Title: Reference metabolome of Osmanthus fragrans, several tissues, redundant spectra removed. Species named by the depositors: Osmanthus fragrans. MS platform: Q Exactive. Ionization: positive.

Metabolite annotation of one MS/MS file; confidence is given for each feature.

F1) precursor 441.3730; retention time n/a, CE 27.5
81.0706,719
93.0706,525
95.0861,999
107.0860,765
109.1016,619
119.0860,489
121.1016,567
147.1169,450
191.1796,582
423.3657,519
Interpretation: Composition C30H49O2+; not identified further. Likely class: Prenol lipids. Confidence 1.00.
Peak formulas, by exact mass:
- 191.1796 C14H23+
- 147.1169 C11H15+
- 121.1016 C9H13+
- 119.0860 C9H11+
- 109.1016 C8H13+
- 107.0860 C8H11+
- 95.0861 C7H11+
- 93.0706 C7H9+
- 81.0706 C6H9+

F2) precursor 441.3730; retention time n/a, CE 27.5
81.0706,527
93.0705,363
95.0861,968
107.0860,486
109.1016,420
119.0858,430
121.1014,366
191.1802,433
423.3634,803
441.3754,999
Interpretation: Ion C30H49O2+, likely [M+H]+ of C30H48O2; structure open. Confidence 0.78.
Peak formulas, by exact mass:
- 441.3754 C30H49O2+ (precursor)
- 423.3634 C30H47O+ loss of H2O
- 191.1802 C14H23+
- 121.1014 C9H13+
- 119.0858 C9H11+
- 109.1016 C8H13+
- 107.0860 C8H11+
- 95.0861 C7H11+
- 93.0705 C7H9+
- 81.0706 C6H9+
Possible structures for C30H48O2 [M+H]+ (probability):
- Soyaspongenol C, CC1(C)C=CC2(C)CCC3(C)C(=CCC4C5(C)CCC(O)C(C)(CO)C5CCC43C)C2C1, p=0.08
- betulone, C=C(C)C1CCC2(CO)CCC3(C)C(CCC4C5(C)CCC(=O)C(C)(C)C5CCC43C)C12, p=0.08
- allobetulone, CC1(C)CCC23CCC4(C)C(CCC5C6(C)CCC(=O)C(C)(C)C6CCC54C)C2C1OC3, p=0.06
- not listed, p=0.78

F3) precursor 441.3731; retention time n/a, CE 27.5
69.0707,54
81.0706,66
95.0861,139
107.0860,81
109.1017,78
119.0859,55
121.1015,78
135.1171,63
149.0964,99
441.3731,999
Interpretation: Ion C30H49O2+, likely [M+H]+ of C30H48O2; structure open. Confidence 0.82.
Peak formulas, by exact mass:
- 441.3731 C30H49O2+ (precursor)
- 149.0964 C10H13O+
- 135.1171 C10H15+
- 121.1015 C9H13+
- 119.0859 C9H11+
- 109.1017 C8H13+
- 107.0860 C8H11+
- 95.0861 C7H11+
- 81.0706 C6H9+
- 69.0707 C5H9+
Possible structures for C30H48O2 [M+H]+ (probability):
- allobetulone, CC1(C)CCC23CCC4(C)C(CCC5C6(C)CCC(=O)C(C)(C)C6CCC54C)C2C1OC3, p=0.08
- Canophyllal, CC1C(=O)CCC2C1(C)CCC1C2(C)CCC2(C)C3CC(C)(C)CCC3(C=O)CCC12C, p=0.06
- not listed, p=0.86

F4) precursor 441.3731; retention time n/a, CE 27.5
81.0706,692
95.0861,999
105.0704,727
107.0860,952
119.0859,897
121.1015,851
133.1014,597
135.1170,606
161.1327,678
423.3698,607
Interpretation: Composition C30H49O2+; not identified further. Confidence 1.00.
Peak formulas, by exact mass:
- 161.1327 C12H17+
- 135.1170 C10H15+
- 133.1014 C10H13+
- 121.1015 C9H13+
- 119.0859 C9H11+
- 107.0860 C8H11+
- 105.0704 C8H9+
- 95.0861 C7H11+
- 81.0706 C6H9+

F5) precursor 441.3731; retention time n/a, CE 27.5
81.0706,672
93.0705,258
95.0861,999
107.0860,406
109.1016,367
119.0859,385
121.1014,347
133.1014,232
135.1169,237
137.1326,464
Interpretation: Ion C30H49O2+, likely [M+H]+ of C30H48O2; structure open. Confidence 0.79.
Peak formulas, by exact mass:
- 137.1326 C10H17+
- 135.1169 C10H15+
- 133.1014 C10H13+
- 121.1014 C9H13+
- 119.0859 C9H11+
- 109.1016 C8H13+
- 107.0860 C8H11+
- 95.0861 C7H11+
- 93.0705 C7H9+
- 81.0706 C6H9+
Possible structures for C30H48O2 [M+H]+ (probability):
- Soyaspongenol C, CC1(C)C=CC2(C)CCC3(C)C(=CCC4C5(C)CCC(O)C(C)(CO)C5CCC43C)C2C1, p=0.08
- betulone, C=C(C)C1CCC2(CO)CCC3(C)C(CCC4C5(C)CCC(=O)C(C)(C)C5CCC43C)C12, p=0.08
- allobetulone, CC1(C)CCC23CCC4(C)C(CCC5C6(C)CCC(=O)C(C)(C)C6CCC54C)C2C1OC3, p=0.06
- not listed, p=0.78

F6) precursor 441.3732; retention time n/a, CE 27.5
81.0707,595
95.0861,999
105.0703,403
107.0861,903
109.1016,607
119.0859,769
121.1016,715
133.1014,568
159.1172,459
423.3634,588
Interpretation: Composition C30H49O2+; not identified further. Confidence 1.00.
Peak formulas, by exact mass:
- 423.3634 C30H47O+ loss of H2O
- 159.1172 C12H15+
- 133.1014 C10H13+
- 121.1016 C9H13+
- 119.0859 C9H11+
- 109.1016 C8H13+
- 107.0861 C8H11+
- 105.0703 C8H9+
- 95.0861 C7H11+
- 81.0707 C6H9+
Possible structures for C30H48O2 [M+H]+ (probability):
- allobetulone, CC1(C)CCC23CCC4(C)C(CCC5C6(C)CCC(=O)C(C)(C)C6CCC54C)C2C1OC3, p=0.08
- Betulinaldehyde, C=C(C)C1CCC2(C=O)CCC3(C)C(CCC4C5(C)CCC(O)C(C)(C)C5CCC43C)C12, p=0.04
- CC1(C)CCC23CCC4(C)C(CCC5C6(C)C(=O)CCC(C)(C)C6CCC54C)C2C1OC3, p=0.04
- C=C(C=O)C1CCC2(C)CCC3(C)C(CCC4C5(C)CCC(O)C(C)(C)C5CCC43C)C12, p=0.03
- not listed, p=0.81

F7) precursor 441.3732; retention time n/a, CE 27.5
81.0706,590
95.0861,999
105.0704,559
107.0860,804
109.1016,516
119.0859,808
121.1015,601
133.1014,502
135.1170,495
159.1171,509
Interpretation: Composition C30H49O2+; not identified further. Confidence 1.00.
Peak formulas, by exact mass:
- 159.1171 C12H15+
- 135.1170 C10H15+
- 133.1014 C10H13+
- 121.1015 C9H13+
- 119.0859 C9H11+
- 109.1016 C8H13+
- 107.0860 C8H11+
- 105.0704 C8H9+
- 95.0861 C7H11+
- 81.0706 C6H9+

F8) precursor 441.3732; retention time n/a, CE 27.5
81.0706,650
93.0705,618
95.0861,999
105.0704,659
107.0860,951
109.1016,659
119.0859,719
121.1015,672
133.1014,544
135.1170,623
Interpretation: Composition C30H49O2+; not identified further. Confidence 1.00.
Peak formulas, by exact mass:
- 135.1170 C10H15+
- 133.1014 C10H13+
- 121.1015 C9H13+
- 119.0859 C9H11+
- 109.1016 C8H13+
- 107.0860 C8H11+
- 105.0704 C8H9+
- 95.0861 C7H11+
- 93.0705 C7H9+
- 81.0706 C6H9+
Possible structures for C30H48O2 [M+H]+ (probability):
- allobetulone, CC1(C)CCC23CCC4(C)C(CCC5C6(C)CCC(=O)C(C)(C)C6CCC54C)C2C1OC3, p=0.08
- Betulinaldehyde, C=C(C)C1CCC2(C=O)CCC3(C)C(CCC4C5(C)CCC(O)C(C)(C)C5CCC43C)C12, p=0.04
- CC1(C)CCC23CCC4(C)C(CCC5C6(C)C(=O)CCC(C)(C)C6CCC54C)C2C1OC3, p=0.04
- C=C(C=O)C1CCC2(C)CCC3(C)C(CCC4C5(C)CCC(O)C(C)(C)C5CCC43C)C12, p=0.03
- not listed, p=0.81

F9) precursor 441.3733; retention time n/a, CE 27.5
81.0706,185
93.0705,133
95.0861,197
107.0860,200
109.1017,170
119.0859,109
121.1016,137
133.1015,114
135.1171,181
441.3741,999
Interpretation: Ion C30H49O2+, likely [M+H]+ of C30H48O2; structure open. Confidence 0.78.
Peak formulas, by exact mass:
- 441.3741 C30H49O2+ (precursor)
- 135.1171 C10H15+
- 133.1015 C10H13+
- 121.1016 C9H13+
- 119.0859 C9H11+
- 109.1017 C8H13+
- 107.0860 C8H11+
- 95.0861 C7H11+
- 93.0705 C7H9+
- 81.0706 C6H9+
Possible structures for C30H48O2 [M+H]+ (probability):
- Soyaspongenol C, CC1(C)C=CC2(C)CCC3(C)C(=CCC4C5(C)CCC(O)C(C)(CO)C5CCC43C)C2C1, p=0.08
- betulone, C=C(C)C1CCC2(CO)CCC3(C)C(CCC4C5(C)CCC(=O)C(C)(C)C5CCC43C)C12, p=0.08
- allobetulone, CC1(C)CCC23CCC4(C)C(CCC5C6(C)CCC(=O)C(C)(C)C6CCC54C)C2C1OC3, p=0.06
- not listed, p=0.78

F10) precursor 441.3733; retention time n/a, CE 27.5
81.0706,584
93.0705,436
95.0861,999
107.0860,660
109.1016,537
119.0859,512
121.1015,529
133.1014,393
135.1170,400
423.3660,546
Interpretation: Ion C30H49O2+, likely [M+H]+ of C30H48O2; structure open. Confidence 0.79.
Peak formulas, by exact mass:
- 135.1170 C10H15+
- 133.1014 C10H13+
- 121.1015 C9H13+
- 119.0859 C9H11+
- 109.1016 C8H13+
- 107.0860 C8H11+
- 95.0861 C7H11+
- 93.0705 C7H9+
- 81.0706 C6H9+
Possible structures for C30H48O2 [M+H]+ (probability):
- Soyaspongenol C, CC1(C)C=CC2(C)CCC3(C)C(=CCC4C5(C)CCC(O)C(C)(CO)C5CCC43C)C2C1, p=0.08
- betulone, C=C(C)C1CCC2(CO)CCC3(C)C(CCC4C5(C)CCC(=O)C(C)(C)C5CCC43C)C12, p=0.08
- allobetulone, CC1(C)CCC23CCC4(C)C(CCC5C6(C)CCC(=O)C(C)(C)C6CCC54C)C2C1OC3, p=0.06
- not listed, p=0.78

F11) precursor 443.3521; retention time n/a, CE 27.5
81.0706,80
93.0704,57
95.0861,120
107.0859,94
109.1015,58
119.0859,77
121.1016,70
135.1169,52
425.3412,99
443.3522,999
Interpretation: Composition C29H47O3+; not identified further. Confidence 1.00.
Peak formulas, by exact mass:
- 443.3522 C29H47O3+ (precursor)
- 425.3412 C29H45O2+ loss of H2O
- 135.1169 C10H15+
- 121.1016 C9H13+
- 119.0859 C9H11+
- 109.1015 C8H13+
- 107.0859 C8H11+
- 95.0861 C7H11+
- 93.0704 C7H9+
- 81.0706 C6H9+

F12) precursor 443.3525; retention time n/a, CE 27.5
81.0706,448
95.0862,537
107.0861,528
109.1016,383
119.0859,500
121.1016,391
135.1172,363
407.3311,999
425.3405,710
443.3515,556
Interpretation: Composition C29H47O3+; not identified further. Confidence 0.99.
Peak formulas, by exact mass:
- 443.3515 C29H47O3+ (precursor)
- 407.3311 C29H43O+ loss of 2 H2O
- 135.1172 C10H15+
- 121.1016 C9H13+
- 119.0859 C9H11+
- 109.1016 C8H13+
- 107.0861 C8H11+
- 95.0862 C7H11+
- 81.0706 C6H9+

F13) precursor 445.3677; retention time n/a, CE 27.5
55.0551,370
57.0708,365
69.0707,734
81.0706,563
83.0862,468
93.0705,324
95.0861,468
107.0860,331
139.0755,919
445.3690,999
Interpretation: Composition C29H49O3+; not identified further. Confidence 0.98.
Peak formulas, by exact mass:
- 445.3690 C29H49O3+ (precursor)
- 139.0755 C8H11O2+
- 107.0860 C8H11+
- 95.0861 C7H11+
- 93.0705 C7H9+
- 83.0862 C6H11+
- 81.0706 C6H9+
- 69.0707 C5H9+
- 57.0708 C4H9+
- 55.0551 C4H7+
Possible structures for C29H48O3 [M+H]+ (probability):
- Cc1c(C)c2c(c(C=O)c1O)CCC(C)(CCCC(C)CCCC(C)CCCC(C)C)O2, p=0.08
- CC(=CCC1=C(C)C(=O)C2(C)OC2(C)C1=O)CCCC(C)CCCC(C)CCCC(C)C, p=0.04
- not listed, p=0.88

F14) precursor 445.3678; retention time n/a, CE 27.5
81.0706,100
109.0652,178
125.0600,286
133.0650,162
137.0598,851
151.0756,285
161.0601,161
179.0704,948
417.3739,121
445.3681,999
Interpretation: Ion C29H49O3+; neutral C29H48O3, RDBE 6; structure open.
Peak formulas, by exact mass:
- 445.3681 C29H49O3+ (precursor)
- 417.3739 C28H49O2+ loss of CO
- 179.0704 C10H11O3+
- 161.0601 C10H9O2+
- 151.0756 C9H11O2+
- 137.0598 C8H9O2+
- 133.0650 C9H9O+
- 125.0600 C7H9O2+
- 109.0652 C7H9O+
- 81.0706 C6H9+

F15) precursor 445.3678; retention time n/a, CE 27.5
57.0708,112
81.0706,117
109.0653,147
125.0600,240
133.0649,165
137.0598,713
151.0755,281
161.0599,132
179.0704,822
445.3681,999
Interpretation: Composition C29H49O3+; not identified further. Confidence 0.96.
Peak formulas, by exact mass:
- 445.3681 C29H49O3+ (precursor)
- 179.0704 C10H11O3+
- 161.0599 C10H9O2+
- 151.0755 C9H11O2+
- 137.0598 C8H9O2+
- 133.0649 C9H9O+
- 125.0600 C7H9O2+
- 109.0653 C7H9O+
- 81.0706 C6H9+
- 57.0708 C4H9+
Possible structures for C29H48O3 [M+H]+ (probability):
- Cc1c(OC=O)cc2c(c1C)OC(C)(CCCC(C)CCCC(C)CCCC(C)C)CC2, p=0.08
- Cc1cc2c(c(C)c1OC=O)CCC(C)(CCCC(C)CCCC(C)CCCC(C)C)O2, p=0.05
- CC(=O)Oc1cc(C)c2c(c1)CCC(C)(CCCC(C)CCCC(C)CCCC(C)C)O2, p=0.04
- Cc1c(C)c2c(c(C=O)c1O)CCC(C)(CCCC(C)CCCC(C)CCCC(C)C)O2, p=0.04
- not listed, p=0.79

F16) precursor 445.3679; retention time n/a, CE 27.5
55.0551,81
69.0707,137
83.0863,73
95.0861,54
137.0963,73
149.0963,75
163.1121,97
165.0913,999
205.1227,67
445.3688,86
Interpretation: Composition C29H49O3+; not identified further. Confidence 1.00.
Peak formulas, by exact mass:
- 445.3688 C29H49O3+ (precursor)
- 205.1227 C13H17O2+
- 165.0913 C10H13O2+
- 163.1121 C11H15O+
- 149.0963 C10H13O+
- 137.0963 C9H13O+
- 95.0861 C7H11+
- 83.0863 C6H11+
- 69.0707 C5H9+
- 55.0551 C4H7+

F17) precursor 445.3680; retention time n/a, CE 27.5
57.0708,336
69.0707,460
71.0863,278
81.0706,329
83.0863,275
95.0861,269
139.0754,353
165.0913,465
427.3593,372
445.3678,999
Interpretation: Composition C29H49O3+; not identified further. Confidence 0.98.
Peak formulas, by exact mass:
- 445.3678 C29H49O3+ (precursor)
- 427.3593 C29H47O2+ loss of H2O
- 165.0913 C10H13O2+
- 139.0754 C8H11O2+
- 95.0861 C7H11+
- 83.0863 C6H11+
- 81.0706 C6H9+
- 71.0863 C5H11+
- 69.0707 C5H9+
- 57.0708 C4H9+
Possible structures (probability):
- CC(=CCC1=C(C)C(=O)C2(C)OC2(C)C1=O)CCCC(C)CCCC(C)CCCC(C)C as [M+H]+, p=0.08
- CC(=O)C12OC(C)(CCCC(C)CCCC(C)CCCC(C)C)CCC1(O)C(=O)C(C)=C2C as [M+H-H2O]+, p=0.04
- CC1=C(C)C(=O)C2(CCC(C)(O)CCCC(C)CCCC(C)CCCC(C)C)OC2(C)C1=O as [M+H-H2O]+, p=0.03
- not listed, p=0.85

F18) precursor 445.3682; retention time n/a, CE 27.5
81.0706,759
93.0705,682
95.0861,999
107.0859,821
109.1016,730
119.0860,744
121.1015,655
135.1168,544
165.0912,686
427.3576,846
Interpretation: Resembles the [M+H]+ spectrum of Dipterocarpol (CC(C)=CCCC(C)(O)C1CCC2(C)C1CCC1C3(C)CCC(=O)C(C)(C)C3CCC12C, m/z 443.3884); the precursor differs by +O -CH2. 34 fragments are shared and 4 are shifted. So [M+H]+ of C29H48O3. Treat the relationship as a lead only.
Peak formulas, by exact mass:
- 427.3576 C29H47O2+ loss of H2O
- 135.1168 C10H15+
- 121.1015 C9H13+
- 119.0860 C9H11+
- 109.1016 C8H13+
- 107.0859 C8H11+
- 95.0861 C7H11+
- 93.0705 C7H9+
- 81.0706 C6H9+

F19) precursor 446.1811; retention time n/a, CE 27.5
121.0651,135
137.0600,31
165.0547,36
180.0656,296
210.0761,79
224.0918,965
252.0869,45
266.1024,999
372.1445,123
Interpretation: Ion formula probably C23H28NO8+. Confidence 0.81.
Peak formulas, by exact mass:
- 372.1445 C20H22NO6+ loss of C3H6O2
- 266.1024 C13H16NO5+
- 252.0869 C12H14NO5+
- 224.0918 C11H14NO4+
- 210.0761 C10H12NO4+
- 180.0656 C9H10NO3+
- 121.0651 C8H9O+

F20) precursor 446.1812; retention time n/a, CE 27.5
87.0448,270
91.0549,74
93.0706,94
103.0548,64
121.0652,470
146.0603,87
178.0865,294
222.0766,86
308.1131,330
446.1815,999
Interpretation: Composition C23H28NO8+; not identified further. Confidence 0.94.
Peak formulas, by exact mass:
- 446.1815 C23H28NO8+ (precursor)
- 308.1131 C15H18NO6+
- 222.0766 C11H12NO4+
- 178.0865 C10H12NO2+
- 146.0603 C9H8NO+
- 121.0652 C8H9O+
- 103.0548 C8H7+
- 93.0706 C7H9+
- 91.0549 C7H7+
- 87.0448 C4H7O2+

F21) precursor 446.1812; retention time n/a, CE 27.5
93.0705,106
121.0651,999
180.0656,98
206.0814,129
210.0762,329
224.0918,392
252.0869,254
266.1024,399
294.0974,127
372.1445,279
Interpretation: Composition C23H28NO8+; not identified further. Confidence 0.99.
Peak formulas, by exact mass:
- 372.1445 C20H22NO6+ loss of C3H6O2
- 294.0974 C14H16NO6+
- 266.1024 C13H16NO5+
- 252.0869 C12H14NO5+
- 224.0918 C11H14NO4+
- 210.0762 C10H12NO4+
- 206.0814 C11H12NO3+
- 180.0656 C9H10NO3+
- 121.0651 C8H9O+
- 93.0705 C7H9+

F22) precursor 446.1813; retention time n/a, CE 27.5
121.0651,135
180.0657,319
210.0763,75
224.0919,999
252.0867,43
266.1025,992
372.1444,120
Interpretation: Ion formula probably C23H28NO8+. Confidence 0.81.
Peak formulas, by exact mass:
- 372.1444 C20H22NO6+ loss of C3H6O2
- 266.1025 C13H16NO5+
- 252.0867 C12H14NO5+
- 224.0919 C11H14NO4+
- 210.0763 C10H12NO4+
- 180.0657 C9H10NO3+
- 121.0651 C8H9O+

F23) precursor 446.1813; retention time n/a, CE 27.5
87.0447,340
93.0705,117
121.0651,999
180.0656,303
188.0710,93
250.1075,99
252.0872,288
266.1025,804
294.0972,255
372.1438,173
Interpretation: Ion C23H28NO8+, likely [M+H]+ of C23H27NO8; structure open. Confidence 0.94.
Peak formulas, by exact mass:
- 372.1438 C20H22NO6+ loss of C3H6O2
- 294.0972 C14H16NO6+
- 266.1025 C13H16NO5+
- 252.0872 C12H14NO5+
- 250.1075 C13H16NO4+
- 188.0710 C11H10NO2+
- 180.0656 C9H10NO3+
- 121.0651 C8H9O+
- 93.0705 C7H9+
- 87.0447 C4H7O2+

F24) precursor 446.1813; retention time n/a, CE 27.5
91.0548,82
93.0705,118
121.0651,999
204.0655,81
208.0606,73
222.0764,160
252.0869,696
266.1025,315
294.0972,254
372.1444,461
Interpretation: Ion C23H28NO8+, likely [M+H]+ of C23H27NO8; structure open. Confidence 0.95.
Peak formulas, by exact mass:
- 372.1444 C20H22NO6+ loss of C3H6O2
- 294.0972 C14H16NO6+
- 266.1025 C13H16NO5+
- 252.0869 C12H14NO5+
- 222.0764 C11H12NO4+
- 208.0606 C10H10NO4+
- 204.0655 C11H10NO3+
- 121.0651 C8H9O+
- 93.0705 C7H9+
- 91.0548 C7H7+

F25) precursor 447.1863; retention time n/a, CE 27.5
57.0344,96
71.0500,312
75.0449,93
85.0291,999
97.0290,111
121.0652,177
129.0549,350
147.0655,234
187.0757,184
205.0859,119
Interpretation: Ion C20H31O11+, likely [M+H]+ of C20H30O11; structure open. Confidence 0.98.
Peak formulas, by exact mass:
- 205.0859 C12H13O3+
- 187.0757 C12H11O2+
- 147.0655 C6H11O4+
- 129.0549 C6H9O3+
- 121.0652 C8H9O+
- 97.0290 C5H5O2+
- 85.0291 C4H5O2+
- 75.0449 C3H7O2+
- 71.0500 C4H7O+
- 57.0344 C3H5O+

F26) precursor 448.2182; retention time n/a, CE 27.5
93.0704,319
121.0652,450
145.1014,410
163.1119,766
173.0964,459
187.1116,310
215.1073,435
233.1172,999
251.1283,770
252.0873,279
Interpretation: Ion C20H34NO10+, likely [M+NH4]+ of C20H30O10; structure open. Confidence 0.95.
Peak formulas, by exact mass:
- 251.1283 C14H19O4+
- 233.1172 C14H17O3+
- 215.1073 C14H15O2+
- 187.1116 C13H15O+
- 173.0964 C12H13O+
- 163.1119 C11H15O+
- 145.1014 C11H13+
- 121.0652 C8H9O+
- 93.0704 C7H9+
Possible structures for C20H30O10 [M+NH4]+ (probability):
- CC(C=CC(=O)O)=CC=CCC(OC1OC(CO)C(O)C(O)C1O)C(C)CC(=O)O, p=0.41
- not listed, p=0.59

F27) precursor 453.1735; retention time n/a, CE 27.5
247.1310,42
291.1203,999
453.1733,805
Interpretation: Ion C20H30NaO10+, likely [M+Na]+ of C20H30O10; structure open. Confidence 0.98.
Peak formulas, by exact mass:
- 453.1733 C20H30NaO10+ (precursor)
- 291.1203 C14H20NaO5+
- 247.1310 C13H20NaO3+

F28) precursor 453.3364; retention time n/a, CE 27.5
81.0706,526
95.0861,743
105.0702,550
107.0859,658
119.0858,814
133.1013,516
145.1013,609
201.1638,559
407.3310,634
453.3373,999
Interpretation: Composition C30H45O3+; not identified further. Confidence 1.00.
Peak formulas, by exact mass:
- 453.3373 C30H45O3+ (precursor)
- 407.3310 C29H43O+ loss of CH2O2
- 201.1638 C15H21+
- 145.1013 C11H13+
- 133.1013 C10H13+
- 119.0858 C9H11+
- 107.0859 C8H11+
- 105.0702 C8H9+
- 95.0861 C7H11+
- 81.0706 C6H9+

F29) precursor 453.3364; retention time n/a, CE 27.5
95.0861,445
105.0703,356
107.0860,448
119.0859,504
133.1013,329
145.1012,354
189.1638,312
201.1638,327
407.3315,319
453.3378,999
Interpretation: Composition C30H45O3+; not identified further. Confidence 1.00.
Peak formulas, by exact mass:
- 453.3378 C30H45O3+ (precursor)
- 407.3315 C29H43O+ loss of CH2O2
- 201.1638 C15H21+
- 189.1638 C14H21+
- 145.1012 C11H13+
- 133.1013 C10H13+
- 119.0859 C9H11+
- 107.0860 C8H11+
- 105.0703 C8H9+
- 95.0861 C7H11+

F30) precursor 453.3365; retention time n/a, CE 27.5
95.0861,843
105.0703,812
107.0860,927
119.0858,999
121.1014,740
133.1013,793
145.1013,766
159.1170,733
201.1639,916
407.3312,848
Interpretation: Composition C30H45O3+; not identified further. Likely class: Prenol lipids. Confidence 1.00.
Peak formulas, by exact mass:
- 407.3312 C29H43O+ loss of CH2O2
- 201.1639 C15H21+
- 159.1170 C12H15+
- 145.1013 C11H13+
- 133.1013 C10H13+
- 121.1014 C9H13+
- 119.0858 C9H11+
- 107.0860 C8H11+
- 105.0703 C8H9+
- 95.0861 C7H11+
